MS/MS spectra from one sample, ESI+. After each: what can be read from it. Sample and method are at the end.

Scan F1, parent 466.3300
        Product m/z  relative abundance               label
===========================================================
             53.977                   3
             84.081                  13           C5H10N+
             91.913                   3
            116.972                   3
            155.010                   6          C3H8O5P+
            294.315                 100 C20H40N+ (C3H9O6P lost)
            295.317                   6
            312.326                  49 C20H42NO+ (C3H7O5P lost)
            448.319                  17 C23H47NO5P+ (H2O lost)
            466.324                  17
Result: C23H49NO6P+; most likely C23H48NO6P as [M+H]+. No structure assigned. Likely class: Glycerophospholipids. Retention 7.0 min.
Ranked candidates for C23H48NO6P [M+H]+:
CCCCCCCCC=CCCCCCCCCNCCOP(=O)(O)OCC(O)CO (in silico) (9%)
none of these (91%)

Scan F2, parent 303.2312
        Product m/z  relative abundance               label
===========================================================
             72.075                   6
             81.070                  11             C6H9+
            107.085                   8 C8H11+ (C12H20O2 lost)
            121.102                   9 C9H13+ (C11H18O2 lost)
            133.101                   7 C10H13+ (C10H18O2 lost)
            135.117                  13 C10H15+ (C10H16O2 lost)
            175.149                   8 C13H19+ (C7H12O2 lost)
            191.175                   7
            198.026                   8
            303.232                 100         precursor
Result: Ion formula C20H31O2+; adduct and structure open. Retention 7.5 min.

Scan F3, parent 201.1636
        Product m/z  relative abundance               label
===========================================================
             59.997                   5
            134.996                   7
            145.101                  32 C11H13+ (C4H8 lost)
            159.117                  49 C12H15+ (C3H6 lost)
            201.164                 100         precursor
Result: Ion formula C15H21+; adduct and structure open. Retention 8.1 min.

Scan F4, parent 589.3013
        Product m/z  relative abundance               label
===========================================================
             69.886                   5
             90.983                   4
            109.019                   5
            110.922                   6
            180.102                  51        C10H14NO2+
            230.059                   5
            265.241                   5
            299.139                 100       C17H19N2O3+
            303.169                  27       C17H23N2O3+
Result: Ion formula C33H41N4O6+; adduct and structure open. Retention 6.6 min.

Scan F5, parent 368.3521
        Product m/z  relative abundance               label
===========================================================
             58.036                   6
             63.993                   6
             68.953                   7
             69.070                   7             C5H9+
             82.084                   7
             88.112                 100           C5H14N+
             95.085                   9            C7H11+
            368.353                  15         precursor
Result: Ion formula C23H46NO2+; adduct and structure open. Likely class: Fatty Acyls. Retention 7.2 min.

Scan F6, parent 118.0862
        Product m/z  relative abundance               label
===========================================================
             53.039                   1 C4H5+ (CH7NO2 lost)
             58.066                  10 C3H8N+ (C2H4O2 lost)
             59.073                  11
             76.933                   3
             91.054                   1
            118.086                 100         precursor
Result: Ion formula C5H12NO2+; adduct and structure open. Likely class: Carboxylic acids and derivatives. Retention 7.4 min.

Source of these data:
Sample origin: Mus musculus
Mass spectrometer: Q Exactive
Time: day 48
Setting: normal light:dark cycle
Method: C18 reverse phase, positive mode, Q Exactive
Material: feces
Strain: C57BL/6N
Social defeat: SD
Latitude and longitude as deposited: 40.10 N, 107.25 W
Treatment: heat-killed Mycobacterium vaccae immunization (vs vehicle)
Title: ONR Primary - Stool
